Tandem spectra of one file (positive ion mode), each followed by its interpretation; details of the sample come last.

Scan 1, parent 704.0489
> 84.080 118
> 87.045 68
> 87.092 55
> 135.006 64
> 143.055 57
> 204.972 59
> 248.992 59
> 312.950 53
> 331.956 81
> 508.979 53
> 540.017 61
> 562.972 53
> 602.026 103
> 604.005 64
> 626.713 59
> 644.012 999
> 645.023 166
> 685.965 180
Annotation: Ion C18H21F3N3O23+; neutral C18H20F3N3O23, RDBE 9; structure open. Observed at 0.7 min.
Assigned peaks: 84.080 = C5H10N+; 87.092 = C4H11N2+; 135.006 = C5H2F3O+; 331.956 = C2H6NO18+; 644.012 = C15H16F2N3O23+ loss of C3H5F

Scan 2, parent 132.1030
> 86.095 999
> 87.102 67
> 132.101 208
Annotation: Likely formula C6H13NO2 ([M+H]+, ion C6H14NO2+). Likely class: Carboxylic acids and derivatives. Estimated probability 0.99. Observed at 8.2 min.
Ranked candidates for C6H13NO2 [M+H]+: Leucine, CC(C)CC(N)C(=O)O (25%); Isoleucine, CCC(C)C(N)C(=O)O (8%); something else (67%)
Assigned peaks: 86.095 = C5H12N+ loss of CH2O2; 132.101 = C6H14NO2+ (precursor)

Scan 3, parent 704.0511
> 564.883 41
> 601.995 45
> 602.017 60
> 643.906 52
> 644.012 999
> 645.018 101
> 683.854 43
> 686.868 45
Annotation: Best formula C18H20F3N3O23 as [M+H]+; not identified further. Observed at 1.8 min.
Assigned peaks: 644.012 = C15H16F2N3O23+ loss of C3H5F

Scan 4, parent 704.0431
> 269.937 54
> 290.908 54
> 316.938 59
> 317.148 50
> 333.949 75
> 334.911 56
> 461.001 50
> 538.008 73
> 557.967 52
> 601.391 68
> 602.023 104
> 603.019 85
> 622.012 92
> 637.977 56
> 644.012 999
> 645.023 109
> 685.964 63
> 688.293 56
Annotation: Formula C19H21ClF3N3O20 ([M+H]+), rings plus double bonds: 9. No structure assigned. Observed at 1.6 min.
Assigned peaks: 334.911 = C2H4ClO17+; 637.977 = C17H12ClF3N3O18+ loss of C2H10O2; 644.012 = C18H18ClF3NO19+ loss of CH4N2O; 645.023 = C17H20ClF2N2O20+ loss of C2H2FN

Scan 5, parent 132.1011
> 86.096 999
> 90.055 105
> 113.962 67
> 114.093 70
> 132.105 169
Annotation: Likely formula C6H13NO2 ([M+H]+, ion C6H14NO2+). Likely class: Carboxylic acids and derivatives. Estimated probability 0.99. Observed at 4.7 min.
Ranked candidates for C6H13NO2 [M+H]+: Leucine, CC(C)CC(N)C(=O)O (25%); 2-(propylamino)propanoic acid, CCCNC(C)C(=O)O (4%); 2-(propan-2-ylamino)propanoic acid, CC(C)NC(C)C(=O)O (4%); something else (67%)
Assigned peaks: 86.096 = C5H12N+ loss of CH2O2; 90.055 = C3H8NO2+ loss of C3H6

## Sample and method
Acquired on: maXis
Study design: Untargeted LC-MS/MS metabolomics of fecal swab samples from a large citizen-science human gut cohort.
Run type: blank
Dataset: AmericanGut3K dataset
Keywords: Fecal
